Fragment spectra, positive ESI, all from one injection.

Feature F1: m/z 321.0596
[95.0488, 2]  [138.0910, 3]  [154.0858, 27]  [156.1015, 11]  [161.0957, 2]
[166.0859, 2]  [168.1014, 3]  [203.0696, 8][C12H11O3+]  [231.0646, 100][C13H11O4+ (loss of C2H2O4)]  [232.0678, 8]
[256.0258, 4]  [257.0439, 35][C14H9O5+ (loss of CH2O2 + H2O)]  [258.0466, 3]  [259.0595, 12][C14H11O5+ (loss of CH2O3)]  [261.0750, 4]
[274.0368, 4]  [275.0551, 9][C14H11O6+ (loss of CH2O2)]  [277.0700, 7][C14H13O6+ (loss of CO2)]  [279.0419, 5]  [302.1451, 3]
[303.0489, 87][C15H11O7+ (loss of H2O)]  [303.1679, 5]  [304.0522, 8]
Call: The ion is C15H13O8+. RT = 3.7 min

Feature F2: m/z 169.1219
[67.0542, 8][C5H7+]  [79.0541, 5][C6H7+ (loss of C4H10O2)]  [81.0697, 12][C6H9+ (loss of C4H8O2)]  [83.0490, 3]  [91.0540, 13][C7H7+ (loss of C3H10O2)]
[93.0697, 8][C7H9+ (loss of C3H8O2)]  [95.0853, 3]  [105.0697, 15][C8H9+ (loss of C2H8O2)]  [107.0853, 28][C8H11+ (loss of C2H6O2)]  [108.0885, 2]
[109.0645, 2]  [109.1009, 53][C8H13+ (loss of C2H4O2)]  [110.1042, 3]  [123.0437, 5]  [123.0801, 3]
[123.1165, 9][C9H15+ (loss of CH2O2)]  [125.0593, 2]  [133.1008, 100][C10H13+ (loss of 2 H2O)]  [134.1042, 8]  [151.0388, 2]
[151.1114, 54][C10H15O+ (loss of H2O)]  [152.1149, 4]  [153.0542, 3]  [169.1217, 7][C10H17O2+ (precursor)]
Call: The ion is C10H17O2+. Likely class: Lactones. RT = 3.7 min

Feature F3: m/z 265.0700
[147.0800, 5][C10H11O+]  [151.0386, 3]  [163.0749, 6][C10H11O2+]  [171.0432, 2]  [175.0749, 74][C11H11O2+ (loss of C2H2O4)]
[176.0784, 5]  [177.0542, 3]  [189.0542, 3]  [191.0698, 59][C11H11O3+ (loss of C2H2O3)]  [192.0732, 4]
[201.0541, 4][C12H9O3+ (loss of CH2O2 + H2O)]  [203.0698, 85][C12H11O3+ (loss of CH2O3)]  [204.0732, 7]  [219.0646, 100][C12H11O4+ (loss of CH2O2)]  [220.0680, 8]
[221.0802, 12][C12H13O4+ (loss of CO2)]  [247.0594, 49][C13H11O5+ (loss of H2O)]  [248.0628, 4]  [265.0701, 63][C13H13O6+ (precursor)]
Call: C13H13O6+; most likely C13H12O6 as [M+H]+. No structure assigned. RT = 3.7 min.
Candidates for C13H12O6 [M+H]+, with the chance of each: COc1cc(O)c2c(c1)C1OC(=O)CC1(C)OC2=O (26%); not listed (74%)

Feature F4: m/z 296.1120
[86.0962, 5]  [175.0748, 4][C11H11O2+]  [187.0750, 3]  [189.0904, 6][C12H13O2+]  [193.0129, 3]
[199.0747, 2]  [208.0963, 3]  [211.0229, 3]  [215.0697, 8][C13H11O3+ (loss of CH7NO3)]  [217.0853, 76][C13H13O3+ (loss of CH5NO3)]
[218.0887, 6]  [233.0801, 13][C13H13O4+ (loss of CH5NO2)]  [235.0958, 14][C13H15O4+ (loss of CH3NO2)]  [243.0645, 22][C14H11O4+ (loss of 2 H2O + NH3)]  [250.1066, 14][C13H16NO4+ (loss of CH2O2)]
[261.0751, 100][C14H13O5+ (loss of H2O + NH3)]  [262.0786, 9]  [263.0750, 3]  [278.1017, 5][C14H16NO5+ (loss of H2O)]  [291.0535, 4]
Call: The ion is C14H18NO6+. RT = 3.5 min

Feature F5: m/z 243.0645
[67.0178, 1]  [128.0616, 2]  [141.0695, 1]  [144.0566, 1]  [155.0488, 1][C11H7O+ (loss of C3H4O3)]
[156.0564, 2]  [157.0645, 1][C11H9O+ (loss of C3H2O3)]  [159.0800, 4][C11H11O+ (loss of C3O3)]  [167.0487, 1][C12H7O+ (loss of C2H4O3)]  [169.0644, 1][C12H9O+ (loss of C2H2O3)]
[171.0799, 2][C12H11O+ (loss of C2O3)]  [172.0513, 1]  [177.0544, 1][C10H9O3+ (loss of C4H2O)]  [183.0436, 3][C12H7O2+ (loss of C2H4O2)]  [184.0514, 7][C12H8O2+•]
[185.0582, 1]  [187.0749, 23][C12H11O2+ (loss of C2O2)]  [188.0782, 1]  [197.0592, 1][C13H9O2+ (loss of CH2O2)]  [199.0749, 6][C13H11O2+ (loss of CO2)]
[200.0464, 2]  [201.0537, 1]  [211.0381, 1][C13H7O3+ (loss of CH4O)]  [215.0697, 19][C13H11O3+ (loss of CO)]  [216.0731, 1]
[228.0408, 2]  [233.0802, 6]  [243.0645, 100][C14H11O4+ (precursor)]
Call: The ion is C14H11O4+. Possibly formed in the source. RT = 3.5 min

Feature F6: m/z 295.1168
[55.0173, 6][C3H3O+]  [69.0325, 9][C4H5O+]  [175.0748, 3]  [177.0540, 3]  [182.0788, 3]
[189.0905, 6][C12H13O2+]  [193.0492, 7][C10H9O4+]  [196.0942, 3]  [203.0702, 3]  [203.1061, 14][C13H15O2+ (loss of C2H4O4)]
[205.0855, 14][C12H13O3+ (loss of C3H6O3)]  [207.0645, 3]  [213.0904, 11][C14H13O2+ (loss of CH6O4)]  [215.1060, 17][C14H15O2+ (loss of CH4O4)]  [217.0853, 20][C13H13O3+ (loss of C2H6O3)]
[229.0853, 5][C14H13O3+ (loss of CH6O3)]  [231.1009, 23][C14H15O3+ (loss of CH2O2 + H2O)]  [233.1165, 4][C14H17O3+ (loss of CH2O3)]  [241.0852, 62][C15H13O3+ (loss of 3 H2O)]  [242.0886, 5]
[251.0462, 13]  [259.0958, 100][C15H15O4+ (loss of 2 H2O)]  [260.0991, 8]  [267.0413, 2]  [277.0254, 2]
[277.1063, 34][C15H17O5+ (loss of H2O)]  [278.1096, 3]  [295.1172, 37][C15H19O6+ (precursor)]
Call: C15H19O6+; most likely C15H18O6 as [M+H]+. No structure assigned. RT = 3.7 min.
Candidates for C15H18O6 [M+H]+, with the chance of each: COc1cc(O)c2c(c1)C1CC(O)C(O)CC1(C)OC2=O (29%); Scytalol A, COc1cc(O)c2c(c1)C(O)C1CC(C)(O)OCC1C2=O (3%); not listed (68%)

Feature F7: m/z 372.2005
[87.0439, 21][C4H7O2+]  [99.0438, 41][C5H7O2+]  [115.0386, 15][C5H7O3+]  [119.0852, 24][C9H11+]  [133.1009, 31][C10H13+]
[143.0853, 11][C11H11+]  [159.1163, 12][C12H15+]  [161.0956, 82][C11H13O+]  [175.1113, 40][C12H15O+]  [177.1270, 60][C12H17O+]
[179.1062, 89][C11H15O2+]  [193.1219, 39][C12H17O2+]  [203.1061, 34][C13H15O2+]  [205.1216, 10][C13H17O2+]  [213.1268, 14][C15H17O+]
[221.1166, 50][C13H17O3+]  [237.1270, 21][C17H17O+]  [241.1217, 40][C16H17O2+]  [255.1372, 39][C17H19O2+]  [259.1317, 16][C16H19O3+]
[265.1215, 19]  [273.1477, 24][C17H21O3+ (loss of CH9NO4)]  [283.1320, 69][C18H19O3+ (loss of H11NO4)]  [301.1427, 94][C18H21O4+ (loss of H9NO3)]  [302.1464, 11]
[319.1530, 100][C18H23O5+ (loss of 2 H2O + NH3)]  [320.1568, 11]  [337.1635, 59][C18H25O6+ (loss of H2O + NH3)]
Call: C18H30NO7+; most likely C18H26O7 as [M+NH4]+. No structure assigned. RT = 3.7 min

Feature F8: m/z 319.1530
[67.0542, 4][C5H7+]  [79.0541, 13][C6H7+]  [95.0489, 22][C6H7O+]  [105.0696, 5][C8H9+]  [107.0853, 19][C8H11+]
[125.0230, 5][C6H5O3+]  [127.0386, 6][C6H7O3+]  [133.1009, 13][C10H13+]  [137.0596, 3][C8H9O2+]  [153.0178, 41][C7H5O4+]
[155.0334, 27][C7H7O4+]  [161.0956, 14][C11H13O+]  [163.0726, 3]  [171.0283, 6][C7H7O5+]  [179.1062, 20][C11H15O2+]
[181.0490, 7][C9H9O4+]  [205.0854, 14][C12H13O3+]  [207.0647, 33][C11H11O4+]  [207.1005, 10][C12H15O3+]  [223.0949, 13]
[234.0879, 5][C13H14O4+•]  [246.0879, 5][C14H14O4+•]  [255.1375, 4][C17H19O2+ (loss of CH2O2 + H2O)]  [257.1533, 4][C17H21O2+ (loss of CH2O3)]  [283.1320, 8][C18H19O3+ (loss of 2 H2O)]
[301.1425, 44][C18H21O4+ (loss of H2O)]  [302.1457, 5]  [319.1529, 100][C18H23O5+ (precursor)]
Call: The ion is C18H23O5+. May be an in-source fragment of F7. RT = 3.7 min

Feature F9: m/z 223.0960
[91.0540, 9][C7H7+]  [107.0853, 5][C8H11+]  [111.0438, 100][C6H7O2+]  [117.0695, 8][C9H9+]  [119.0852, 15][C9H11+]
[120.0806, 4]  [121.0644, 5][C8H9O+]  [135.0437, 14][C8H7O2+ (loss of C4H8O2)]  [135.0801, 4][C9H11O+ (loss of C3H4O3)]  [139.0751, 5][C8H11O2+ (loss of C4H4O2)]
[145.0644, 54][C10H9O+ (loss of C2H6O3)]  [147.0800, 27][C10H11O+ (loss of C2H4O3)]  [149.0229, 4][C8H5O3+ (loss of C4H10O)]  [149.0594, 4][C9H9O2+ (loss of C3H6O2)]  [149.0957, 7][C10H13O+ (loss of C2H2O3)]
[151.1114, 4][C10H15O+ (loss of C2O3)]  [153.0906, 12][C9H13O2+ (loss of C3H2O2)]  [162.0905, 4]  [163.0748, 14][C10H11O2+ (loss of C2H4O2)]  [165.0878, 5]
[173.0593, 28][C11H9O2+ (loss of CH6O2)]  [177.0905, 20][C11H13O2+ (loss of CH2O2)]  [179.1062, 29][C11H15O2+ (loss of CO2)]  [181.0854, 21][C10H13O3+ (loss of C2H2O)]  [191.0697, 40][C11H11O3+ (loss of CH4O)]
[205.0854, 59][C12H13O3+ (loss of H2O)]  [206.0890, 4]  [223.0955, 56][C12H15O4+ (precursor)]
Call: The ion is C12H15O4+. RT = 3.6 min

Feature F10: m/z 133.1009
[55.0544, 3]  [79.0541, 13][C6H7+ (loss of C4H6)]  [86.0961, 8]  [91.0540, 26][C7H7+ (loss of C3H6)]  [105.0696, 92][C8H9+ (loss of C2H4)]
[106.0648, 10]  [106.0729, 5]  [131.0851, 4]  [133.1009, 100][C10H13+ (precursor)]
Call: The ion is C10H13+. RT = 3.7 min

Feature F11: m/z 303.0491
[113.0594, 4]  [203.0696, 8][C12H11O3+ (loss of C3O4)]  [231.0645, 100][C13H11O4+ (loss of C2O3)]  [232.0678, 8]  [257.0437, 36][C14H9O5+ (loss of CH2O2)]
[258.0445, 2]  [259.0593, 8][C14H11O5+ (loss of CO2)]  [275.0540, 9][C14H11O6+ (loss of CO)]  [303.0487, 72][C15H11O7+ (precursor)]
Call: The ion is C15H11O7+. RT = 3.7 min

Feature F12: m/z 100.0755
[53.0024, 1]  [53.0388, 1]  [55.0544, 33][C4H7+ (loss of CH3NO)]  [56.0578, 1]  [57.0700, 30][C4H9+ (loss of HNCO)]
[58.0288, 2][C2H4NO+ (loss of C3H6)]  [58.0733, 1]  [69.0334, 1]  [72.0806, 2][C4H10N+ (loss of CO)]  [82.0649, 1]
[83.0489, 31][C5H7O+ (loss of NH3)]  [84.0522, 1]  [100.0754, 100][C5H10NO+ (precursor)]
Call: The ion is C5H10NO+. RT = 3.5 min

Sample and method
Organism or sample type: Alternaria
Acquired on: Q Exactive
Sample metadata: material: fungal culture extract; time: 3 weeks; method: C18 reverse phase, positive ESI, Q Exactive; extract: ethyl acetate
Dataset: Chemical and Genetic Fungal Diversity
Tags: LCMS, ALTERNARIA
MassIVE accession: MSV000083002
